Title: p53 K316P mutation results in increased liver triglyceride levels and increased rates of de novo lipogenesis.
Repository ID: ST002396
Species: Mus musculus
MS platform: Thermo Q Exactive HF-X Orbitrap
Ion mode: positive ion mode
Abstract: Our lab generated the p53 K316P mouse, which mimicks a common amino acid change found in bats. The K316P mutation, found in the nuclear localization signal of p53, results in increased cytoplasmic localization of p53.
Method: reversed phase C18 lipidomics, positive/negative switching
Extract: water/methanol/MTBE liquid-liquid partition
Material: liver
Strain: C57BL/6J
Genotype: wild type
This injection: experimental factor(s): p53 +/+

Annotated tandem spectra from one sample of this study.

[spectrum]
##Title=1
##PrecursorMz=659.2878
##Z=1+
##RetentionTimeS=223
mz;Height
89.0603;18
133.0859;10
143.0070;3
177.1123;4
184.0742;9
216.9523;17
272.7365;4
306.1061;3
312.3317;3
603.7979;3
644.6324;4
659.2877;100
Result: Unassigned.

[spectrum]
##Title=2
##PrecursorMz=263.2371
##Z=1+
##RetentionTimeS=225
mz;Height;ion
67.0548;23;C5H7+
81.0704;38;C6H9+
95.0859;44;C7H11+
107.0859;7;C8H11+
109.1015;34;C8H13+
121.1014;10;C9H13+
123.1170;20;C9H15+
133.1012;10;C10H13+
135.1169;8;C10H15+
137.1326;10;C10H17+
147.1167;8;C11H15+
161.1325;7;C12H17+
245.2264;25;C18H29+ (H2O lost)
263.2368;100;precursor
Result: Composition C18H31O+; not identified further. Likely class: Fatty Acyls. Confidence 1.00.

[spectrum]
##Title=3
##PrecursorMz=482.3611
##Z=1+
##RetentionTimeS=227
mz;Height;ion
60.0815;3;C3H10N+
86.0970;8;C5H12N+
89.0601;7;
104.1074;100;C5H14NO+
124.9999;4;C2H6O4P+
133.0861;4;
184.0735;15;C5H15NO4P+
214.9116;4;
214.9378;6;
341.2957;3;
482.3602;22;precursor
Result: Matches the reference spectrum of LPC O-16:0: C24H52NO6P, ion [M+H]+. Branching and the place of the chain on the backbone are not determined. (ether lysophosphatidylcholine)

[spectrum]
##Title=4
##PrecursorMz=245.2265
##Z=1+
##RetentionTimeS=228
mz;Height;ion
81.0704;6;C6H9+
95.0859;7;C7H11+
109.1014;4;C8H13+
119.0857;8;C9H11+
121.1014;9;C9H13+
133.1012;14;C10H13+
135.1169;5;C10H15+
147.1168;14;C11H15+ (C7H14 lost)
149.1325;7;C11H17+ (C7H12 lost)
161.1324;15;C12H17+ (C6H12 lost)
163.1480;8;C12H19+ (C6H10 lost)
175.1481;10;C13H19+ (C5H10 lost)
189.1638;6;C14H21+ (C4H8 lost)
245.2263;100;precursor
Result: Composition C18H29+; not identified further. Possibly formed in the source. Confidence 1.00.

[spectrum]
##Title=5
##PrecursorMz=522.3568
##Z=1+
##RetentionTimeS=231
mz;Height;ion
60.0815;3;
86.0970;9;C5H12N+
104.1075;66;C5H14NO+
125.0000;3;
184.0735;100;C5H15NO4P+
214.7963;4;
214.8231;2;
339.2906;3;
504.3451;7;C26H51NO6P+ (H2O lost)
522.3547;16;precursor
Result: Level 3: LPC 18:1 | C26H52NO7P | [M+H]+. Double-bond position and branching are not determined.

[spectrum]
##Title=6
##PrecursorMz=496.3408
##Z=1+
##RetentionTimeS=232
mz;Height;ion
60.0815;4;
86.0970;10;C5H12N+
104.1075;76;C5H14NO+
125.0003;3;
184.0735;100;C5H15NO4P+
214.7866;4;
313.2738;4;
478.3303;8;C24H49NO6P+ (H2O lost)
496.3393;17;precursor
Result: [M+H]+ of LPC 16:0, C24H50NO7P (rule-based lipid annotation).

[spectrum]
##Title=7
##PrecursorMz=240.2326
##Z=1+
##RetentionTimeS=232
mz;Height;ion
57.0707;1;C4H9+
58.0659;1;C3H8N+
71.0862;1;C5H11+
83.0863;1;C6H11+
85.1019;1;C6H13+
95.0859;1;C7H11+
109.1014;1;C8H13+
183.1747;3;C12H23O+ (C3H7N lost)
240.2324;100;precursor
Result: Composition C15H30NO+; not identified further. Confidence 1.00.

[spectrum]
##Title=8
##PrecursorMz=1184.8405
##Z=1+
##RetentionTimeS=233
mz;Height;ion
100.1125;67;C6H14N+
142.0861;37;C7H12NO2+
156.1023;55;C8H14NO2+
199.1436;77;
210.1495;33;C12H20NO2+
217.1711;31;C14H21N2+
223.1801;38;C11H21N5+•
224.1639;100;C11H20N4O+•
251.1757;51;C14H23N2O2+
298.2127;51;C15H28N3O3+
322.2126;66;
323.2329;44;
425.3125;81;
675.4760;35;
Result: Composition C62H110N11O11+; not identified further. Confidence 0.92.

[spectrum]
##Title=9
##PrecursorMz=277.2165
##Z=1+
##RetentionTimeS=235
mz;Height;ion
57.0704;11;C4H9+
67.0547;10;C5H7+
81.0703;12;C6H9+
93.0703;12;C7H9+
95.0494;20;C6H7O+
95.0859;10;C7H11+
107.0858;10;C8H11+
109.1013;10;C8H13+
121.1013;8;C9H13+
135.1165;7;C10H15+
165.1273;26;C11H17O+
179.1429;35;C12H19O+ (C6H10O lost)
259.2051;9;
277.2162;100;precursor
Result: Composition C18H29O2+; not identified further. Possibly formed in the source. Confidence 1.00.

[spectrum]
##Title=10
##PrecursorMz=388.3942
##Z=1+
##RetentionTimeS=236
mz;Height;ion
58.0659;7;C3H8N+
89.0602;1;
91.0547;21;C7H7+
119.9628;1;
294.8374;1;
296.3314;19;C20H42N+ (C7H8 lost)
302.1638;1;
388.3942;100;precursor
Result: Composition C27H50N+; not identified further. Likely class: Benzene and substituted derivatives. Confidence 1.00.

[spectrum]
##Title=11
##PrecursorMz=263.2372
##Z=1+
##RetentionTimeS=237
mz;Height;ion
67.0549;23;C5H7+
81.0704;41;C6H9+
93.0704;8;C7H9+
95.0860;44;C7H11+
107.0858;8;C8H11+
109.1015;34;C8H13+
121.1014;11;C9H13+
123.1170;20;C9H15+
133.1011;10;C10H13+
137.1326;10;C10H17+
147.1169;8;C11H15+
161.1327;8;C12H17+
245.2264;22;C18H29+ (H2O lost)
263.2367;100;precursor
Result: Composition C18H31O+; not identified further. Likely class: Fatty Acyls. Confidence 1.00.

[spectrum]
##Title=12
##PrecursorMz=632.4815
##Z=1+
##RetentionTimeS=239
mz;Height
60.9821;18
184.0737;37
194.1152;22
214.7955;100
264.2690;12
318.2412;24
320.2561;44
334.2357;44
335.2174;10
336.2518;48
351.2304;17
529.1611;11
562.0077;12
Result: Unknown.

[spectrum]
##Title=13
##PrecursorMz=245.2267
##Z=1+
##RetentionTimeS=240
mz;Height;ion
81.0705;6;C6H9+
93.0704;5;C7H9+
95.0860;8;C7H11+
119.0858;8;C9H11+
121.1014;8;C9H13+
133.1013;16;C10H13+
135.1169;6;C10H15+
147.1168;14;C11H15+ (C7H14 lost)
149.1326;6;C11H17+ (C7H12 lost)
161.1325;16;C12H17+ (C6H12 lost)
163.1482;9;C12H19+ (C6H10 lost)
175.1482;11;C13H19+ (C5H10 lost)
189.1639;6;C14H21+ (C4H8 lost)
245.2265;100;precursor
Result: Composition C18H29+; not identified further. Possibly formed in the source. Confidence 1.00.

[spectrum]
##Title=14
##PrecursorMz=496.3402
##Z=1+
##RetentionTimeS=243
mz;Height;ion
60.0813;3;
86.0970;9;C5H12N+
89.0603;5;
104.1074;69;C5H14NO+
124.9999;2;
133.0862;2;
184.0734;100;C5H15NO4P+
214.7934;8;
258.1102;2;
313.2737;3;
478.3289;8;
496.3405;18;precursor
Result: LPC 16:0, C24H50NO7P, [M+H]+; lysophosphatidylcholine by its class-specific fragments. Branching and the place of the chain on the backbone are not determined.

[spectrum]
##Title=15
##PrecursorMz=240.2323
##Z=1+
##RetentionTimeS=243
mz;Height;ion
57.0704;1;C4H9+
58.0658;1;C3H8N+
71.0859;1;C5H11+
81.0706;1;C6H9+
83.0858;1;C6H11+
95.0858;1;C7H11+
109.1012;1;C8H13+
183.1743;3;C12H23O+ (C3H7N lost)
215.2480;1;
215.2732;1;
240.2320;100;precursor
Result: Composition C15H30NO+; not identified further. Confidence 1.00.
Candidates, with the chance of each: Lauric isopropanolamide, CCCCCCCCCCCC(=O)NCC(C)O as [M+H-H2O]+ 15% | N-cyclopropyldodecanamide, CCCCCCCCCCCC(=O)NC1CC1 as [M+H]+ 4% | N-(3-hydroxypropyl)dodecanamide, CCCCCCCCCCCC(=O)NCCCO as [M+H-H2O]+ 4% | something else 77%

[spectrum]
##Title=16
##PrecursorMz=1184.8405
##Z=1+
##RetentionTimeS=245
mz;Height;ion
100.1125;50;C6H14N+
142.0859;38;C7H12NO2+
156.1020;36;C8H14NO2+
171.1488;36;
199.1438;79;
214.9093;47;
214.9351;30;
223.1805;36;C13H23N2O+
224.1647;100;C13H22NO2+
251.1751;44;C12H21N5O+•
298.2127;48;C15H28N3O3+
322.2115;48;C13H24N9O+
425.3127;54;
675.4753;33;
Result: Composition C62H110N11O11+; not identified further. Confidence 0.92.

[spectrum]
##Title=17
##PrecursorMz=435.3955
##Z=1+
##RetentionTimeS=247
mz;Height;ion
89.0604;4;
90.9770;2;
109.1017;7;C8H13+
121.1015;3;
137.0959;3;
140.1073;6;C8H14NO+
152.9778;2;
154.1228;100;C9H16NO+
157.1340;6;C8H17N2O+
171.1494;77;C9H19N2O+
194.1158;3;
216.1454;12;
355.2220;2;
Result: Composition C27H51N2O2+; not identified further. Confidence 1.00.

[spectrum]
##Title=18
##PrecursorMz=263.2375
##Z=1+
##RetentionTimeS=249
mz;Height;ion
67.0549;20;C5H7+
81.0705;33;C6H9+
93.0704;8;C7H9+
95.0860;41;C7H11+
109.1016;30;C8H13+
121.1017;10;C9H13+
123.1171;18;C9H15+
133.1013;9;C10H13+
135.1171;7;C10H15+
137.1327;8;C10H17+
147.1170;8;C11H15+
161.1328;7;C12H17+
245.2265;23;C18H29+ (H2O lost)
263.2370;100;precursor
Result: Composition C18H31O+; not identified further. Likely class: Fatty Acyls. Confidence 1.00.

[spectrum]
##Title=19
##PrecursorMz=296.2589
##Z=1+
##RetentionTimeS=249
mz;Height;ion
57.0707;53;C4H9+
67.0548;30;C5H7+
71.0861;26;C5H11+
81.0705;53;C6H9+
83.0859;28;C6H11+
95.0861;55;C7H11+
109.1015;44;C8H13+
121.1014;30;C9H13+
127.1119;33;C8H15O+
135.1168;28;C10H15+
141.1274;28;C9H17O+
261.2211;36;
279.2323;100;C18H31O2+ (NH3 lost)
296.2610;27;precursor
Result: Composition C18H34NO2+; not identified further. Confidence 1.00.

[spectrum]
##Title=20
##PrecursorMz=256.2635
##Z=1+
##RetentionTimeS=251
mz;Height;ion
57.0705;2;C4H9+
69.0702;1;C5H9+
71.0864;1;C5H11+
74.0607;1;C3H8NO+
83.0858;1;C6H11+
88.0762;4;C4H10NO+
102.0917;3;C5H12NO+
114.0916;1;
116.1068;1;C6H14NO+
217.9797;1;
256.2634;100;precursor
Result: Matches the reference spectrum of Palmitamide. Formula C16H33NO, ion [M+H]+, structure CCCCCCCCCCCCCCCC(N)=O. In shorthand, FA 16:0 amide. Branching and double-bond position are not determined by this spectrum. Belongs to Lipids and lipid-like molecules / Fatty Acyls.

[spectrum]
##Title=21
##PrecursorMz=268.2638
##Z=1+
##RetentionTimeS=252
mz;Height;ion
57.0706;7;C4H9+
69.0706;8;C5H9+
71.0862;6;C5H11+
81.0705;6;C6H9+
83.0861;11;C6H11+
95.0860;7;C7H11+
97.1016;12;C7H13+
111.1171;6;C8H15+
114.0916;6;C6H12NO+
135.1168;6;C10H15+
149.1327;5;
233.2265;12;C17H29+ (H2O + NH3 lost)
251.2368;9;
268.2635;100;precursor
Result: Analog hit: FA 18:1 amide | [M+H]+ | delta -14.0157 | -CH2. Likely C17H33NO, observed as [M+H]+. Most simply one CH2 fewer (demethylated form or lower homolog), position undetermined.

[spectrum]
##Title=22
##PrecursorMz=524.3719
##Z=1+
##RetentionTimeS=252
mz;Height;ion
86.0968;5;C5H12N+
104.1073;3;
184.0733;100;C5H15NO4P+
215.1789;3;
Result: Lipid: LPC 18:0 (C26H54NO7P, [M+H]+).

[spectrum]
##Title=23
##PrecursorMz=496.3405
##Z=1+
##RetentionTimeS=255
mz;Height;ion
60.0814;3;
86.0969;10;C5H12N+
89.0601;9;
104.1074;71;C5H14NO+
124.9999;3;
133.0861;6;
184.0733;100;C5H15NO4P+
214.7979;11;
313.2736;3;
478.3294;8;C24H49NO6P+ (H2O lost)
496.3383;18;precursor
Result: lysophosphatidylcholine; LPC 16:0; C24H50NO7P; [M+H]+.

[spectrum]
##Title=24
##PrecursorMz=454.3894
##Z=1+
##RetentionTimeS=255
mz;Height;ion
60.0815;13;C3H10N+
71.0862;2;
85.0289;100;C4H5O2+
95.0859;2;
144.1020;4;
395.3165;3;
454.3889;72;precursor
Result: CAR 20:1, C27H51NO4, [M+H]+; acylcarnitine by its class-specific fragments.

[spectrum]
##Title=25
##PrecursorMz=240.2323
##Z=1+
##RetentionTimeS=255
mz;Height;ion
57.0705;1;C4H9+
58.0660;1;C3H8N+
71.0861;1;C5H11+
85.1016;1;C6H13+
95.0858;1;C7H11+
109.1013;1;C8H13+
183.1743;3;C12H23O+ (C3H7N lost)
214.9251;2;
240.2322;100;precursor
Result: Composition C15H30NO+; not identified further. Confidence 0.99.
Candidates, with the chance of each: Lauric isopropanolamide, CCCCCCCCCCCC(=O)NCC(C)O as [M+H-H2O]+ 7% | N-cyclopropyldodecanamide, CCCCCCCCCCCC(=O)NC1CC1 as [M+H]+ 3% | something else 90%

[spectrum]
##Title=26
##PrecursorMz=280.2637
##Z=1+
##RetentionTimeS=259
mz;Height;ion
67.0549;15;C5H7+
69.0706;22;C5H9+
81.0705;38;C6H9+
83.0861;29;C6H11+
95.0860;43;C7H11+
97.1018;20;C7H13+
109.1014;33;C8H13+
123.1171;21;C9H15+
133.1015;13;C10H13+
135.1170;15;C10H15+
147.1167;14;C11H15+
245.2264;58;C18H29+ (H2O + NH3 lost)
263.2368;62;C18H31O+ (NH3 lost)
280.2639;100;precursor
Result: Composition C18H34NO+; not identified further. Possibly formed in the source. Confidence 0.96.

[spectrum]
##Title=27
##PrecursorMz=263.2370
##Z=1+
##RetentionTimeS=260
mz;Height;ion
67.0549;18;C5H7+
81.0704;29;C6H9+
93.0703;8;C7H9+
95.0860;39;C7H11+
107.0859;7;C8H11+
109.1015;25;C8H13+
121.1012;11;C9H13+
123.1170;16;C9H15+
133.1013;9;C10H13+
137.1329;9;C10H17+
147.1165;10;C11H15+
161.1326;8;C12H17+
245.2265;25;C18H29+ (H2O lost)
263.2365;100;precursor
Result: Composition C18H31O+; not identified further. Likely class: Fatty Acyls. Confidence 1.00.

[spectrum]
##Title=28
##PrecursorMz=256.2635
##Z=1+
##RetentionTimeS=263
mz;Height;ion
57.0706;2;C4H9+
71.0860;1;C5H11+
74.0606;1;C3H8NO+
88.0762;5;C4H10NO+
102.0917;3;C5H12NO+
116.1070;1;C6H14NO+
256.2634;100;precursor
Result: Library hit: Palmitamide; C16H33NO; [M+H]+; CCCCCCCCCCCCCCCC(N)=O. Lipid shorthand: FA 16:0 amide. The spectrum does not place double bonds or branches. Class: Lipids and lipid-like molecules > Fatty Acyls.

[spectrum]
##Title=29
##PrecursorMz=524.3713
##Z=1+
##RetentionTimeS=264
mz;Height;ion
86.0970;6;C5H12N+
104.1075;11;C5H14NO+
124.9997;2;
184.0735;100;C5H15NO4P+
506.3659;2;
524.3701;3;precursor
Result: [M+H]+ of LPC 18:0, C26H54NO7P (rule-based lipid annotation).

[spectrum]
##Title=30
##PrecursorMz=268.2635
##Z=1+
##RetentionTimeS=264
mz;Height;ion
57.0706;5;C4H9+
69.0706;6;C5H9+
71.0862;4;C5H11+
81.0706;4;C6H9+
83.0862;9;C6H11+
95.0860;6;C7H11+
97.1018;8;C7H13+
111.1174;4;C8H15+
114.0917;4;C6H12NO+
135.1170;5;C10H15+
212.1195;3;
233.2267;9;C17H29+ (H2O + NH3 lost)
251.2371;7;C17H31O+ (NH3 lost)
268.2638;100;precursor
Result: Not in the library, but it fragments like FA 18:1 amide offset by -14.0157 = -CH2. Formula C17H33NO, [M+H]+. Probably one CH2 fewer (demethylated form or lower homolog); the site is not known.
